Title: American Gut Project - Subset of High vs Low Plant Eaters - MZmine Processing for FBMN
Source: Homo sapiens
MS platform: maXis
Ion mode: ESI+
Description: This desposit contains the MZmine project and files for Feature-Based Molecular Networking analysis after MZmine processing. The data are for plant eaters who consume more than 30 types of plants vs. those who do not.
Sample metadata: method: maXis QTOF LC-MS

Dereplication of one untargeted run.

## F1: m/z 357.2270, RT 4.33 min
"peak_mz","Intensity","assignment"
"177.1637","999","C13H21+ (C6H12O6 lost)"
"79.0547","648","C6H7+"
"135.1167","622","C10H15+"
"121.1014","551","C9H13+"
"95.0869","505",""
"81.0702","487","C6H9+"
"93.0700","351","C7H9+"
"107.0851","299","C8H11+"
"217.1954","232","C16H25+ (C3H8O6 lost)"
"149.1322","189","C11H17+"
"237.1855","149","C15H25O2+ (C4H8O4 lost)"
"109.1014","130","C8H13+"
"178.1686","128",""
"105.0699","101","C8H9+"
"238.1919","97",""
"235.2035","87",""
"122.1029","81",""
"147.1170","78","C11H15+"
"297.2046","78",""
"119.0857","70","C9H11+"
"82.0751","65",""
"80.0583","56",""
"83.0868","56",""
"97.1013","55","C7H13+"
"200.1805","54",""
"236.2047","54",""
"155.1021","53",""
"123.1187","52",""
Result: Ion C19H33O6+, likely [M+H]+ of C19H32O6; structure open. (p = 0.95)

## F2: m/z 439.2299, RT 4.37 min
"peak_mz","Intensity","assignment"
"439.2302","999","C21H36NaO8+ precursor"
"379.2091","192","C19H32NaO6+ (C2H4O2 lost)"
"437.2512","158",""
"199.1693","90","C12H23O2+"
"319.1897","36","C19H27O4+ (C2H9NaO4 lost)"
"121.1021","35","C9H13+"
"380.2170","29",""
"377.2245","26",""
"95.0859","24","C7H11+"
"177.1643","23","C13H21+"
"381.2140","22",""
"437.3362","21",""
"79.0554","21",""
"123.1170","21","C9H15+"
"81.0698","19","C6H9+"
"259.1689","19",""
"135.1164","18","C10H15+"
"93.0702","15","C7H9+"
"433.1851","13",""
"107.0844","12",""
"203.1811","11",""
"317.2050","11",""
"105.0429","11",""
"147.1159","11","C11H15+"
"299.2597","10","C18H35O3+ (C3HNaO5 lost)"
"283.1748","10","C12H27O7+ (C9H9NaO lost)"
"131.0835","9",""
"378.2328","9",""
Result: Ion C21H36NaO8+, likely [M+Na]+ of C21H36O8; structure open. (p = 0.95)

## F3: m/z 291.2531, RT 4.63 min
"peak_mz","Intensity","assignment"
"151.0970","999","C6H15O4+ (C10H20 lost)"
"89.0595","907",""
"85.1018","306","C6H13+"
"81.0706","265","C6H9+"
"234.1502","262",""
"133.0869","206",""
"278.0603","206",""
"143.0949","155",""
"147.1207","151",""
"248.1911","144",""
"233.1679","140",""
"93.0752","136",""
"98.0577","129",""
"149.1265","122",""
"153.0668","118",""
"215.1539","118",""
"134.0894","114",""
"232.1364","114",""
"95.0847","111","C7H11+ (C9H24O4 lost)"
"112.1134","103",""
"162.1354","103",""
"136.0890","100",""
"272.2059","100",""
"152.9972","96",""
"218.0697","92",""
"254.8705","92",""
"105.0683","88",""
"289.1460","88",""
Result: Ion C16H35O4+, likely [M+H]+ of C16H34O4; structure open. Class: Organooxygen compounds. (p = 0.96).
Candidates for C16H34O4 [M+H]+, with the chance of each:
  2-[2-(2-decoxyethoxy)ethoxy]ethanol, CCCCCCCCCCOCCOCCOCCO (41%)
  other (59%)

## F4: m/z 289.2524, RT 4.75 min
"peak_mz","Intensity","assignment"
"271.2415","999","C20H31+ (H2O lost)"
"289.2534","984","C20H33O+ precursor"
"149.1323","720","C11H17+ (C9H16O lost)"
"95.0851","680","C7H11+ (C13H22O lost)"
"147.1169","512","C11H15+ (C9H18O lost)"
"107.0844","447",""
"231.2089","433",""
"123.1180","420",""
"109.1000","368",""
"81.0699","335","C6H9+"
"93.0688","320",""
"135.1171","317","C10H15+ (C10H18O lost)"
"163.1465","317",""
"119.0845","310",""
"133.1018","292","C10H13+ (C10H20O lost)"
"175.1485","259","C13H19+ (C7H14O lost)"
"189.1644","255","C14H21+ (C6H12O lost)"
"215.1773","252",""
"161.1297","246",""
"187.1484","220","C14H19+ (C6H14O lost)"
"177.1650","190",""
"159.1163","160","C12H15+ (C8H18O lost)"
"201.1711","159",""
"145.1019","158","C11H13+ (C9H20O lost)"
"165.1352","155",""
"191.1780","145",""
"105.0684","142",""
"272.2485","138",""
Result: Composition C20H33O+; not identified further. Class: Prenol lipids. (p = 1.00)

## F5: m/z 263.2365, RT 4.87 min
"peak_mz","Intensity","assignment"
"263.2368","999","C18H31O+ precursor"
"245.2272","553","C18H29+ (H2O lost)"
"81.0706","528","C6H9+ (C12H22O lost)"
"95.0849","355","C7H11+ (C11H20O lost)"
"93.0694","194","C7H9+ (C11H22O lost)"
"246.2353","187","C18H30+•"
"109.1013","164","C8H13+ (C10H18O lost)"
"161.1284","152",""
"123.1172","148","C9H15+ (C9H16O lost)"
"147.1166","144","C11H15+ (C7H16O lost)"
"119.0861","104","C9H11+ (C9H20O lost)"
"133.0996","89",""
"91.0521","87",""
"149.1330","82","C11H17+ (C7H14O lost)"
"121.1049","74",""
"79.0531","73",""
"179.1819","73",""
"191.1872","68",""
"165.1621","64",""
"163.1454","63",""
"97.0640","54","C6H9O+ (C12H22 lost)"
"85.1021","46","C6H13+ (C12H18O lost)"
"175.1439","45",""
"109.0839","43",""
"141.1265","43",""
"110.0858","41",""
"189.1637","37","C14H21+ (C4H10O lost)"
"127.1119","36","C8H15O+ (C10H16 lost)"
Result: Composition C18H31O+; not identified further. (p = 1.00)

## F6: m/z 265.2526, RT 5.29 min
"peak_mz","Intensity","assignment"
"265.2527","999","C18H33O+ precursor"
"247.2416","416","C18H31+ (H2O lost)"
"135.1167","244","C10H15+ (C8H18O lost)"
"81.0705","190","C6H9+ (C12H24O lost)"
"109.1011","129","C8H13+ (C10H20O lost)"
"83.0882","120",""
"121.1019","112","C9H13+ (C9H20O lost)"
"95.0849","110","C7H11+ (C11H22O lost)"
"107.0845","86",""
"248.2420","80",""
"97.1016","76","C7H13+ (C11H20O lost)"
"97.0654","58","C6H9O+ (C12H24 lost)"
"163.1465","58",""
"111.1156","55",""
"149.1284","49",""
"191.1841","45",""
"123.1175","42","C9H15+ (C9H18O lost)"
"165.1643","39","C12H21+ (C6H12O lost)"
"141.1239","38",""
"155.1445","37",""
"79.0552","37","C6H7+ (C12H26O lost)"
"205.1987","36",""
"151.1500","33",""
"91.0534","31","C7H7+ (C11H26O lost)"
"83.0502","29","C5H7O+ (C13H26 lost)"
"154.1385","26",""
"156.1072","25",""
"177.1634","24","C13H21+ (C5H12O lost)"
Result: Composition C18H33O+; not identified further. (p = 1.00)

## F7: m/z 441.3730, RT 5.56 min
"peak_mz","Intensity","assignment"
"423.3621","999","C30H47O+ (H2O lost)"
"441.3731","809","C30H49O2+ precursor"
"203.1785","512",""
"95.0861","468","C7H11+"
"221.1892","404","C15H25O+"
"135.1170","389","C10H15+"
"163.1482","384","C12H19+"
"247.2054","330","C17H27O+ (C13H22O lost)"
"215.1789","296","C16H23+"
"189.1636","292","C14H21+"
"161.1318","287","C12H17+"
"121.1012","281","C9H13+"
"233.1892","271","C16H25O+"
"229.1956","270","C17H25+"
"217.1936","262",""
"109.1011","257","C8H13+"
"219.1739","249","C15H23O+"
"424.3656","249",""
"177.1637","246","C13H21+"
"133.1012","239","C10H13+"
"201.1642","235","C15H21+"
"119.0855","232","C9H11+"
"107.0858","214","C8H11+"
"191.1790","213","C14H23+"
"149.1326","205","C11H17+"
"111.0805","191","C7H11O+"
"175.1476","190","C13H19+"
"147.1165","185","C11H15+"
Result: Composition C30H49O2+; not identified further. (p = 1.00)

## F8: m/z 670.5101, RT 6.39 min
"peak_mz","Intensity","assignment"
"283.2633","999","C18H35O2+"
"284.2664","179",""
"670.5111","93","C34H72NO11+ precursor"
"653.4864","68","C34H69O11+ (NH3 lost)"
"89.0601","56","C4H9O2+"
"133.0855","47","C6H13O3+"
"177.1105","31",""
Result: Ion C34H72NO11+, likely [M+NH4]+ of C34H68O11; structure open. (p = 0.98).
Candidates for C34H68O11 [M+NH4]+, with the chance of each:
  CCCCCCCCCCCCCCCC(=O)OCCOCCOCCOCCOCCOCCOCCOCCOCCO (62%)
  other (38%)

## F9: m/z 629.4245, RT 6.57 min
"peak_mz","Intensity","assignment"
"629.4247","999","C32H62NaO10+ precursor"
"283.2637","31","C18H35O2+"
"627.4064","22",""
"457.2793","16","C22H42NaO8+ (C10H20O2 lost)"
"485.3090","13","C24H46NaO8+ (C8H16O2 lost)"
"200.1738","9",""
"172.1445","8",""
"626.4817","8",""
"171.1400","7",""
"387.3283","6",""
"133.0860","6","C6H13O3+"
Result: Ion C32H62NaO10+, likely [M+Na]+ of C32H62O10; structure open. Class: Fatty Acyls. (p = 0.94).
Candidates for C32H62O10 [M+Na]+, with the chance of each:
  CCCCCCCCCC(=O)OCCOCCOCCOCCOCCOCCOCCOC(=O)CCCCCCC (49%)
  CCCCCCCCCC(=O)OCCOCCOCCOCCOCCOCCOCCOC(=O)C(CC)CCCC (21%)
  other (30%)

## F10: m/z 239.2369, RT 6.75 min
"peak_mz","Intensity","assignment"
"85.1016","999","C6H13+ (C10H18O lost)"
"95.0874","576",""
"109.1024","239",""
"137.1314","205",""
"221.2263","126","C16H29+ (H2O lost)"
"81.0700","106","C6H9+ (C10H22O lost)"
"83.0832","104",""
"123.1173","85","C9H15+ (C7H16O lost)"
"210.0603","72",""
"83.0491","65","C5H7O+ (C11H24 lost)"
"96.0905","65",""
"99.1181","65",""
"162.0814","60",""
"196.2195","60",""
"97.1017","58","C7H13+ (C9H18O lost)"
"107.0683","58",""
"127.9572","58",""
"179.1746","55",""
"93.0712","53",""
"179.1456","53",""
"112.0741","46",""
"99.0847","44",""
"138.1350","38",""
Result: Composition C16H31O+; not identified further. Possibly formed in the source. (p = 0.94)

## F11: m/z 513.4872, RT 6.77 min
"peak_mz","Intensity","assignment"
"257.2467","999","C16H33O2+"
"239.2368","872","C16H31O+"
"275.2590","313","C16H35O3+"
"85.1016","304","C6H13+"
"95.0850","288","C7H11+"
"81.0718","244",""
"83.0877","235",""
"109.1019","193","C8H13+"
"311.2957","174","C20H39O2+"
"97.1009","144","C7H13+"
"258.2496","124",""
"123.1155","112",""
"89.0624","105",""
"511.3790","95",""
"103.0774","81",""
"99.1182","70",""
"167.0831","61",""
"142.0286","58",""
"133.0905","57",""
"240.2413","55",""
"276.2619","54",""
"113.1349","53",""
"121.1040","52",""
"125.1342","49",""
"111.1175","45","C8H15+"
"135.1171","45","C10H15+"
"312.3008","44",""
"98.1060","42",""
Result: Composition C32H65O4+; not identified further. (p = 1.00)

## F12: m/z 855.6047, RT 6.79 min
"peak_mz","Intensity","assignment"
"227.2005","999","C14H27O2+"
"171.1383","996","C10H19O2+"
"228.2040","136",""
"199.1687","106","C12H23O2+"
"172.1412","82",""
Result: Composition C44H87O15+; not identified further. (p = 0.92)
